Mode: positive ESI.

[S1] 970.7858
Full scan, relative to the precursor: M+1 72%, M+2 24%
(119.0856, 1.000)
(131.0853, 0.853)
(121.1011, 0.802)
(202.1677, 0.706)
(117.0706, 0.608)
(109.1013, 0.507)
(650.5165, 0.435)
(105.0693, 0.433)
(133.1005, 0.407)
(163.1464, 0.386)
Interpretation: C63H104NO6+; most likely C63H100O6 as [M+NH4]+. No structure assigned. Class: Glycerolipids. Confidence 0.96. Eluted at 1207 s. Collision energy 30.
Assigned peaks: m/z 133.1005 C10H13+; m/z 131.0853 C10H11+; m/z 121.1011 C9H13+; m/z 119.0856 C9H11+; m/z 117.0706 C9H9+; m/z 109.1013 C8H13+; m/z 105.0693 C8H9+

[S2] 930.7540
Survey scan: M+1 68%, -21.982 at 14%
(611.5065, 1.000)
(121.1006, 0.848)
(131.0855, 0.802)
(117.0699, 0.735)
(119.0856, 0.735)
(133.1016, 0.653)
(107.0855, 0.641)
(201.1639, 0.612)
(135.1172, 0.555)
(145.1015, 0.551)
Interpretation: The ion is C60H100NO6+. Class: Glycerolipids. Confidence 1.00. Eluted at 1207 s. Collision energy 30.
Assigned peaks: m/z 611.5065 C43H65NO+•; m/z 201.1639 C15H21+; m/z 145.1015 C11H13+; m/z 135.1172 C10H15+; m/z 133.1016 C10H13+; m/z 131.0855 C10H11+; m/z 121.1006 C9H13+; m/z 119.0856 C9H11+; m/z 117.0699 C9H9+; m/z 107.0855 C8H11+

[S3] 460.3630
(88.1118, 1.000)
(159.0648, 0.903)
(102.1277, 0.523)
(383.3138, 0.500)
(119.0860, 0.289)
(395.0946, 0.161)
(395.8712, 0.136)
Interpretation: The ion is C25H50NO6+. Confidence 0.96. Eluted at 1207 s. Collision energy 30.
Assigned peaks: m/z 159.0648 C7H11O4+; m/z 119.0860 C9H11+

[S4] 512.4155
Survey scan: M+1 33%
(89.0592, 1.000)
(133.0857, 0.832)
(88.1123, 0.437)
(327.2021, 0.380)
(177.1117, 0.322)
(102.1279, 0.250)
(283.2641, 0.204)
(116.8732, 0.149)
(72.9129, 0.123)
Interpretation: The ion is C26H58NO8+. Class: Organooxygen compounds. Confidence 0.99. Eluted at 1207 s. Collision energy 30.
Assigned peaks: m/z 177.1117 C8H17O4+; m/z 133.0857 C6H13O3+; m/z 89.0592 C4H9O2+

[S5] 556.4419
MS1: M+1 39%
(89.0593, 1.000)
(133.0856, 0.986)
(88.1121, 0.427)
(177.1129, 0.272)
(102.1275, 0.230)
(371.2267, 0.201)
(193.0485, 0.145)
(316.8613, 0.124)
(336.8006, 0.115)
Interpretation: The ion is C28H62NO9+. Class: Organooxygen compounds. Confidence 1.00. Eluted at 1208 s. Collision energy 30.
Assigned peaks: m/z 371.2267 C16H35O9+ loss of C12H27N; m/z 133.0856 C6H13O3+; m/z 89.0593 C4H9O2+

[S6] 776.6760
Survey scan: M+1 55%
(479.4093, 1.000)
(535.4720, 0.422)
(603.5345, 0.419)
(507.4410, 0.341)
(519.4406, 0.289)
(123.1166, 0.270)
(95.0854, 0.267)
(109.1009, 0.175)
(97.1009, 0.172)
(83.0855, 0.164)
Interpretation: [M+NH4]+ of TG 45:3, C48H86O6 (rule-based lipid annotation). Sum composition; the individual chains are not resolved. Eluted at 1208 s. Collision energy 30.
Assigned peaks: m/z 603.5345 C39H71O4+ loss of C9H19NO2; m/z 535.4720 C34H63O4+; m/z 519.4406 C33H59O4+; m/z 507.4410 C32H59O4+; m/z 479.4093 C30H55O4+; m/z 123.1166 C9H15+; m/z 109.1009 C8H13+; m/z 97.1009 C7H13+; m/z 95.0854 C7H11+; m/z 83.0855 C6H11+

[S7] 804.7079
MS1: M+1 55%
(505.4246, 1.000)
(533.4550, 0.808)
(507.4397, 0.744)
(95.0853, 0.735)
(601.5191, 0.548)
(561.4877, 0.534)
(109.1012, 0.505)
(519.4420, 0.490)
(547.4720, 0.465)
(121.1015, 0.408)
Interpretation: Lipid: TG 47:3 (C50H90O6, [M+NH4]+). Sum composition; the individual chains are not resolved. Eluted at 1208 s. Collision energy 30.
Assigned peaks: m/z 601.5191 C39H69O4+; m/z 561.4877 C36H65O4+; m/z 547.4720 C35H63O4+; m/z 533.4550 C34H61O4+; m/z 507.4397 C32H59O4+; m/z 505.4246 C32H57O4+; m/z 121.1015 C9H13+; m/z 109.1012 C8H13+; m/z 95.0853 C7H11+

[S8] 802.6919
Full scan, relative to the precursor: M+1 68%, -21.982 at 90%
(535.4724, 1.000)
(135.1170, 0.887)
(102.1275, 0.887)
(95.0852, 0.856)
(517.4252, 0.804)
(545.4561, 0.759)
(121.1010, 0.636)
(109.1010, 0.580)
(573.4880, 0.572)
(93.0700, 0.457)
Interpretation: Precursor ion composition C50H92NO6+; no structure assigned. Eluted at 1208 s. Collision energy 30.
Assigned peaks: m/z 573.4880 C37H65O4+; m/z 545.4561 C35H61O4+; m/z 535.4724 C34H63O4+; m/z 517.4252 C33H57O4+; m/z 135.1170 C10H15+; m/z 121.1010 C9H13+; m/z 109.1010 C8H13+; m/z 102.1275 C6H16N+; m/z 95.0852 C7H11+; m/z 93.0700 C7H9+

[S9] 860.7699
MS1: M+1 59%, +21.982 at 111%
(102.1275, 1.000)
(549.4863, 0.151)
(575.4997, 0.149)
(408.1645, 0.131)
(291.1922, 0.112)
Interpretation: The ion is C54H102NO6+. Class: Glycerolipids. Confidence 0.92. Eluted at 1208 s. Collision energy 30.
Assigned peaks: m/z 549.4863 C35H65O4+

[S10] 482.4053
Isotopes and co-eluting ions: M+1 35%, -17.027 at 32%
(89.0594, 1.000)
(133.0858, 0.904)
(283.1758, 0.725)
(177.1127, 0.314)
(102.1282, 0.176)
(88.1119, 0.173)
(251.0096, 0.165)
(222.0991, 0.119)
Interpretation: C25H56NO7+; most likely C25H52O7 as [M+NH4]+. No structure assigned. Class: Organooxygen compounds. Confidence 0.93. Eluted at 1209 s. Collision energy 30.
Chance of each structure for C25H52O7 [M+NH4]+: CCCCCCCCCCCCCOCCOCCOCCOCCOCCOCCO (0.28); CCCCCCCCCCCC(C)OCCOCCOCCOCCOCCOCCO (in silico) (0.06); something else (0.66)

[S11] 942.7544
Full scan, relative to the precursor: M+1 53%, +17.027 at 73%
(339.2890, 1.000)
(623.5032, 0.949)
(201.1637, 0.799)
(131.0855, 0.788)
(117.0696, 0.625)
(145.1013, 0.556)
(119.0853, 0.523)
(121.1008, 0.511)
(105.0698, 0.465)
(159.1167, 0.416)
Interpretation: Lipid: TG 58:11 (C61H96O6, [M+NH4]+). Eluted at 1210 s. Collision energy 30.
Assigned peaks: m/z 623.5032 C41H67O4+; m/z 339.2890 C21H39O3+; m/z 201.1637 C15H21+; m/z 159.1167 C12H15+; m/z 145.1013 C11H13+; m/z 131.0855 C10H11+; m/z 121.1008 C9H13+; m/z 119.0853 C9H11+; m/z 117.0696 C9H9+; m/z 105.0698 C8H9+

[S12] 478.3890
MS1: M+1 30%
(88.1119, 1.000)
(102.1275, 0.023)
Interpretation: The ion is C29H52NO4+. Class: Steroids and steroid derivatives. Confidence 0.91. Eluted at 1210 s. Collision energy 30.
Assigned peaks: m/z 88.1119 C5H14N+

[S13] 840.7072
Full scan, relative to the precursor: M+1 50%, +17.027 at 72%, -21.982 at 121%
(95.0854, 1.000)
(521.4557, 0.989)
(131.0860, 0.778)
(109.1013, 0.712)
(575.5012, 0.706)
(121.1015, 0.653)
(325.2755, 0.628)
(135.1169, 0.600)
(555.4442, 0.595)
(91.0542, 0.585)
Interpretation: The ion is C53H94NO6+. Class: Glycerolipids. Confidence 1.00. Eluted at 1210 s. Collision energy 30.
Assigned peaks: m/z 575.5012 C37H67O4+; m/z 521.4557 C33H61O4+; m/z 325.2755 C23H35N+•; m/z 135.1169 C10H15+; m/z 131.0860 C10H11+; m/z 121.1015 C9H13+; m/z 109.1013 C8H13+; m/z 95.0854 C7H11+; m/z 91.0542 C7H7+

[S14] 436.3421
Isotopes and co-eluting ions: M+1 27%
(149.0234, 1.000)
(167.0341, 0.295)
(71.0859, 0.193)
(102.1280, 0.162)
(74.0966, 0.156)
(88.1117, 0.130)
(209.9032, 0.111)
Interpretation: C26H46NO4+; most likely C26H42O4 as [M+NH4]+. No structure assigned. Class: Benzene and substituted derivatives. Confidence 0.90. Eluted at 1210 s. Collision energy 30.
Chance of each structure for C26H42O4 [M+NH4]+: Dinonyl phthalate, CCCCCCCCCOC(=O)c1ccccc1C(=O)OCCCCCCCCC (0.11); Octyl decyl phthalate, CCCCCCCCCCOC(=O)c1ccccc1C(=O)OCCCCCCCC (0.05); 1-O-heptyl 2-O-undecyl benzene-1,2-dicarboxylate, CCCCCCCCCCCOC(=O)c1ccccc1C(=O)OCCCCCCC (0.04); bis(2-ethylheptyl) benzene-1,2-dicarboxylate, CCCCCC(CC)COC(=O)c1ccccc1C(=O)OCC(CC)CCCCC (0.03); something else (0.77)
Assigned peaks: m/z 167.0341 C8H7O4+; m/z 149.0234 C8H5O3+; m/z 71.0859 C5H11+

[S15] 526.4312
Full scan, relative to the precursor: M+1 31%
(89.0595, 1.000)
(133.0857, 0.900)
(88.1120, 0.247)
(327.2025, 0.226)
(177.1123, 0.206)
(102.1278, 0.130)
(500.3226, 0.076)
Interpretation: The ion is C27H60NO8+. Class: Organooxygen compounds. Confidence 0.99. Eluted at 1210 s. Collision energy 30.

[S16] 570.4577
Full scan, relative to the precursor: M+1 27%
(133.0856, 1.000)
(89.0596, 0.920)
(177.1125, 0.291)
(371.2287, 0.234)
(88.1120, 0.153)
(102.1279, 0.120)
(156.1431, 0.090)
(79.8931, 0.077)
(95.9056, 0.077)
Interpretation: C29H64NO9+; most likely C29H60O9 as [M+NH4]+. No structure assigned. Class: Organooxygen compounds. Confidence 0.93. Eluted at 1210 s. Collision energy 30.
Chance of each structure for C29H60O9 [M+NH4]+: CCCCCCCCCCCC(C)OCCOCCOCCOCCOCCOCCOCCOCCO (0.26); CCCCCCCCCCCCCOCCOCCOCCOCCOCCOCCOCCOCCO (0.14); CCCCCCCCCCC(CC)OCCOCCOCCOCCOCCOCCOCCOCCO (in silico) (0.04); CCCCCCC(CCCCCC)OCCOCCOCCOCCOCCOCCOCCOCCO (in silico) (0.03); something else (0.53)
Assigned peaks: m/z 177.1125 C8H17O4+; m/z 133.0856 C6H13O3+; m/z 89.0596 C4H9O2+

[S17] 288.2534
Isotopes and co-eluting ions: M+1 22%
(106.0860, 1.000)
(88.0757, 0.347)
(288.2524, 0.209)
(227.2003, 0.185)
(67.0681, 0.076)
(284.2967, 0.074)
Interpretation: [M+H]+ of C16H33NO3: Lauryl diethanolamide, CCCCCCCCCCCC(=O)N(CCO)CCO, or an isomer much like it. Class: Fatty Acyls. Confidence 0.99. Eluted at 1212 s. Collision energy 30.
Chance of each structure for C16H33NO3 [M+H]+: Lauryl diethanolamide, CCCCCCCCCCCC(=O)N(CCO)CCO (0.16); something else (0.84)
Assigned peaks: m/z 288.2524 C16H34NO3+ (precursor); m/z 227.2003 C14H27O2+ loss of C2H7NO; m/z 106.0860 C4H12NO2+ loss of C12H22O; m/z 88.0757 C4H10NO+

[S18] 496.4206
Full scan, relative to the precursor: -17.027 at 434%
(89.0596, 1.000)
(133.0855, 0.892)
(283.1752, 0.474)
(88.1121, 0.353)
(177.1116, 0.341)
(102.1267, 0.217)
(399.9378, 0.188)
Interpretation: The ion is C26H58NO7+. Confidence 0.92. Eluted at 1212 s. Collision energy 30.
Assigned peaks: m/z 283.1752 C12H27O7+

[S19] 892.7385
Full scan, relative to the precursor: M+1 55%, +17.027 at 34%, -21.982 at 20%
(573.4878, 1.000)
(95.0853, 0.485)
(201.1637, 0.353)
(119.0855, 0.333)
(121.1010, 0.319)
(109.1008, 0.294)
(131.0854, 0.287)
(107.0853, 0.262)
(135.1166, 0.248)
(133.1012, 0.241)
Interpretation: Best ion formula, uncertain: C57H98NO6+. Eluted at 1213 s. Collision energy 30.
Assigned peaks: m/z 573.4878 C37H65O4+; m/z 201.1637 C15H21+; m/z 135.1166 C10H15+; m/z 133.1012 C10H13+; m/z 131.0854 C10H11+; m/z 121.1010 C9H13+; m/z 119.0855 C9H11+; m/z 109.1008 C8H13+; m/z 107.0853 C8H11+; m/z 95.0853 C7H11+

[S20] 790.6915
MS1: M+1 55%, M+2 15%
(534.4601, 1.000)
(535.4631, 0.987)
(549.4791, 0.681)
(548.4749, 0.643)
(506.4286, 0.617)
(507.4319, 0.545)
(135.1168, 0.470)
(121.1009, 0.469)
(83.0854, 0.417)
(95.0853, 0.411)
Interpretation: Level 3: TG 46:3 | C49H88O6 | [M+NH4]+. Eluted at 1213 s. Collision energy 30.
Assigned peaks: m/z 135.1168 C10H15+; m/z 121.1009 C9H13+; m/z 95.0853 C7H11+; m/z 83.0854 C6H11+

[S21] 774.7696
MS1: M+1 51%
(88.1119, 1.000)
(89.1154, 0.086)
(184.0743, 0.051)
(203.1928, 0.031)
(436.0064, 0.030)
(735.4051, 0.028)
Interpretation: No annotation. Eluted at 1213 s. Collision energy 30.

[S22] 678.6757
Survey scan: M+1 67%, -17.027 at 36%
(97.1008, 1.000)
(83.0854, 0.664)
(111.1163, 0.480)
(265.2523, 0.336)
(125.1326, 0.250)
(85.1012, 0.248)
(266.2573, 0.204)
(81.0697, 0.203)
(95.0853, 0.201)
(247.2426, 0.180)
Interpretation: The ion is C44H88NO3+. Confidence 0.98. Eluted at 1213 s. Collision energy 30.
Assigned peaks: m/z 265.2523 C18H33O+; m/z 247.2426 C18H31+; m/z 125.1326 C9H17+; m/z 111.1163 C8H15+; m/z 97.1008 C7H13+; m/z 95.0853 C7H11+; m/z 85.1012 C6H13+; m/z 83.0854 C6H11+; m/z 81.0697 C6H9+

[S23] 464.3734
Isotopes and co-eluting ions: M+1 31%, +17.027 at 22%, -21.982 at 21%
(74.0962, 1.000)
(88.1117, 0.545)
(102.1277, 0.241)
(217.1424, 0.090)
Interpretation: The ion is C28H50NO4+. Confidence 0.98. Eluted at 1213 s. Collision energy 30.
Assigned peaks: m/z 217.1424 C11H21O4+; m/z 102.1277 C6H16N+; m/z 88.1117 C5H14N+; m/z 74.0962 C4H12N+

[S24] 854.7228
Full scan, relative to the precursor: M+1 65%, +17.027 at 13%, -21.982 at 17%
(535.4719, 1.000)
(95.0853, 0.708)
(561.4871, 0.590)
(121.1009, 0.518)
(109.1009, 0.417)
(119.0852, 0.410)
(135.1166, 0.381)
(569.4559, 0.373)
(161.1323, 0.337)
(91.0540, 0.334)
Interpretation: [M+NH4]+ of TG 51:6, C54H92O6 (rule-based lipid annotation). Eluted at 1214 s. Collision energy 30.
Assigned peaks: m/z 569.4559 C37H61O4+; m/z 561.4871 C36H65O4+; m/z 535.4719 C34H63O4+; m/z 161.1323 C12H17+; m/z 135.1166 C10H15+; m/z 121.1009 C9H13+; m/z 119.0852 C9H11+; m/z 109.1009 C8H13+; m/z 95.0853 C7H11+; m/z 91.0540 C7H7+

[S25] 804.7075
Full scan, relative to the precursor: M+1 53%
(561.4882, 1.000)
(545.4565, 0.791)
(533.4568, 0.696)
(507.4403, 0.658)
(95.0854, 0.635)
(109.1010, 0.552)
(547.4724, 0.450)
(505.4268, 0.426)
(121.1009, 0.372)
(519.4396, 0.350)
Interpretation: Level 3: TG 47:3 | C50H90O6 | [M+NH4]+. Eluted at 1214 s. Collision energy 30.
Assigned peaks: m/z 561.4882 C36H65O4+; m/z 547.4724 C35H63O4+; m/z 545.4565 C35H61O4+; m/z 533.4568 C34H61O4+; m/z 519.4396 C33H59O4+; m/z 507.4403 C32H59O4+; m/z 121.1009 C9H13+; m/z 109.1010 C8H13+; m/z 95.0854 C7H11+

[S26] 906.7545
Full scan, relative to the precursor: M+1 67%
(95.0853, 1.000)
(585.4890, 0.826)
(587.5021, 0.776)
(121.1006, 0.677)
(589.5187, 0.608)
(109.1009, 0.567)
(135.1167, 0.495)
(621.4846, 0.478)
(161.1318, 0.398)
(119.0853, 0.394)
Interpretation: The ion is C58H100NO6+. Class: Glycerolipids. Confidence 0.99. Eluted at 1214 s. Collision energy 30.
Assigned peaks: m/z 589.5187 C38H69O4+; m/z 587.5021 C38H67O4+; m/z 585.4890 C41H63NO+•; m/z 161.1318 C12H17+; m/z 135.1167 C10H15+; m/z 121.1006 C9H13+; m/z 119.0853 C9H11+; m/z 109.1009 C8H13+; m/z 95.0853 C7H11+

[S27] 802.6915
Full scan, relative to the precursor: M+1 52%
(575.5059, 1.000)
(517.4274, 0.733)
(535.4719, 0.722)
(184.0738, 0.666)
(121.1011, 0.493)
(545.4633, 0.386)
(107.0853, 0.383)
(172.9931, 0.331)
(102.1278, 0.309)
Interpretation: Level 4: C50H92NO6+. Eluted at 1215 s. Collision energy 30.
Assigned peaks: m/z 535.4719 C34H63O4+; m/z 121.1011 C9H13+; m/z 107.0853 C8H11+; m/z 102.1278 C6H16N+

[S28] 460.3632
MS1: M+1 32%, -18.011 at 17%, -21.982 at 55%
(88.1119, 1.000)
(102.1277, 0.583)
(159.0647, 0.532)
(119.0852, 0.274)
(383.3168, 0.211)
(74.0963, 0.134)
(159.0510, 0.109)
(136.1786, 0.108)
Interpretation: The ion is C25H50NO6+. Confidence 0.96. Eluted at 1215 s. Collision energy 30.
Assigned peaks: m/z 159.0647 C7H11O4+; m/z 119.0852 C9H11+

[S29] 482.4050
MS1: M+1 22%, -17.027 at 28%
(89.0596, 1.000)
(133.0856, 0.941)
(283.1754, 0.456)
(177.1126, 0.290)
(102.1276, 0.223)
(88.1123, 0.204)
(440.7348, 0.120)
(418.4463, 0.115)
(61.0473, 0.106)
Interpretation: The ion is C25H56NO7+. Class: Organooxygen compounds. Confidence 0.98. Eluted at 1215 s. Collision energy 30.
Assigned peaks: m/z 283.1754 C12H27O7+ loss of C13H29N

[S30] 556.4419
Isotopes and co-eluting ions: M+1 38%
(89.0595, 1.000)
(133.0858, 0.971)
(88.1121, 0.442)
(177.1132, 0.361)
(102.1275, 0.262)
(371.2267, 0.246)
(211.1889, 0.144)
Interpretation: The ion is C28H62NO9+. Class: Organooxygen compounds. Confidence 1.00. Eluted at 1215 s. Collision energy 30.
Assigned peaks: m/z 371.2267 C16H35O9+ loss of C12H27N; m/z 133.0858 C6H13O3+; m/z 89.0595 C4H9O2+

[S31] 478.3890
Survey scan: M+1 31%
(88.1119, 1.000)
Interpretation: The ion is C29H52NO4+. Class: Steroids and steroid derivatives. Confidence 0.92. Eluted at 1216 s. Collision energy 30.
Assigned peaks: m/z 88.1119 C5H14N+

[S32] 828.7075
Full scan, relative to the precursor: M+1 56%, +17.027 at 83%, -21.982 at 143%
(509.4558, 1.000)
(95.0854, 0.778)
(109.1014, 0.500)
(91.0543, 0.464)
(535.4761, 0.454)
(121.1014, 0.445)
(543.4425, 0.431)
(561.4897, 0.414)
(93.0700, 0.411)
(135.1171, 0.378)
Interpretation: The ion is C52H94NO6+. Class: Glycerolipids. Confidence 1.00. Eluted at 1216 s. Collision energy 30.
Assigned peaks: m/z 509.4558 C32H61O4+; m/z 135.1171 C10H15+; m/z 121.1014 C9H13+; m/z 109.1014 C8H13+; m/z 95.0854 C7H11+; m/z 93.0700 C7H9+; m/z 91.0543 C7H7+

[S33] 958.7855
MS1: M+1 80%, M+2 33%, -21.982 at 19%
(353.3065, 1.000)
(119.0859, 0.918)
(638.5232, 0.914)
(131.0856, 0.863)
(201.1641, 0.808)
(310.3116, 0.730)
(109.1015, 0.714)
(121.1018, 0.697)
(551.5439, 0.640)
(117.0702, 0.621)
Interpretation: The ion is C62H104NO6+. Class: Glycerolipids. Confidence 1.00. Eluted at 1216 s. Collision energy 30.
Assigned peaks: m/z 353.3065 C25H39N+•; m/z 201.1641 C15H21+; m/z 131.0856 C10H11+; m/z 121.1018 C9H13+; m/z 119.0859 C9H11+; m/z 117.0702 C9H9+; m/z 109.1015 C8H13+

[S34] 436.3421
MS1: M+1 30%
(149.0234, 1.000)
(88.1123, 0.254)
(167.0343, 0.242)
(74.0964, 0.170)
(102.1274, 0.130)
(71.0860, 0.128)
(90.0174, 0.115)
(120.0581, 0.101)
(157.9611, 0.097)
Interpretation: The ion is C26H46NO4+. Class: Benzene and substituted derivatives. Confidence 1.00. Eluted at 1216 s. Collision energy 30.
Assigned peaks: m/z 167.0343 C8H7O4+; m/z 149.0234 C8H5O3+; m/z 71.0860 C5H11+

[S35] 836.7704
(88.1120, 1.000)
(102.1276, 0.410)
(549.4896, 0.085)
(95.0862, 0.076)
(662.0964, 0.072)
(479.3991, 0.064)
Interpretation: The ion is C52H102NO6+. Class: Glycerolipids. Confidence 0.99. Eluted at 1216 s. Collision energy 30.
Assigned peaks: m/z 95.0862 C7H11+

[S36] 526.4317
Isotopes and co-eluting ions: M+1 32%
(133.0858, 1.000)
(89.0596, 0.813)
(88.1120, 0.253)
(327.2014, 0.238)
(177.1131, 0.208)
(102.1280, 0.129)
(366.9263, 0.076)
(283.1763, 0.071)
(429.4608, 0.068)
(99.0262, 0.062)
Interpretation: The ion is C27H60NO8+. Class: Organooxygen compounds. Confidence 0.99. Eluted at 1216 s. Collision energy 30.
Assigned peaks: m/z 327.2014 C14H31O8+ loss of C13H29N

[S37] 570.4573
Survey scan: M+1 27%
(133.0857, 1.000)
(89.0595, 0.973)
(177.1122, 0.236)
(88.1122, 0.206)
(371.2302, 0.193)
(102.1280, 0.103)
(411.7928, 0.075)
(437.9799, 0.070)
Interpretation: The ion is C29H64NO9+. Class: Organooxygen compounds. Confidence 0.97. Eluted at 1216 s. Collision energy 30.
Assigned peaks: m/z 177.1122 C8H17O4+; m/z 133.0857 C6H13O3+; m/z 89.0595 C4H9O2+

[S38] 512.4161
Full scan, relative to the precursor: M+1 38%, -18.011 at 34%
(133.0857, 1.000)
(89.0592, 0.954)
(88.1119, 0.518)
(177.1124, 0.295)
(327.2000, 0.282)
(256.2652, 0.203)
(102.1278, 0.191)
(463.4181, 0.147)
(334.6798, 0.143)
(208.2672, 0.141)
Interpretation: The ion is C26H58NO8+. Class: Organooxygen compounds. Confidence 0.99. Eluted at 1216 s. Collision energy 30.
Assigned peaks: m/z 327.2000 C14H31O8+ loss of C12H27N; m/z 177.1124 C8H17O4+; m/z 133.0857 C6H13O3+; m/z 89.0592 C4H9O2+

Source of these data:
Instrument: Thermo Orbitrap ID-X Tribrid
Study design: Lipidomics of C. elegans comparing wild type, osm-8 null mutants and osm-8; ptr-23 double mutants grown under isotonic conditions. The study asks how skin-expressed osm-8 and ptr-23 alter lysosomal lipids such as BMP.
Method: positive mode lipidomics, C18
Run type: pooled QC
Run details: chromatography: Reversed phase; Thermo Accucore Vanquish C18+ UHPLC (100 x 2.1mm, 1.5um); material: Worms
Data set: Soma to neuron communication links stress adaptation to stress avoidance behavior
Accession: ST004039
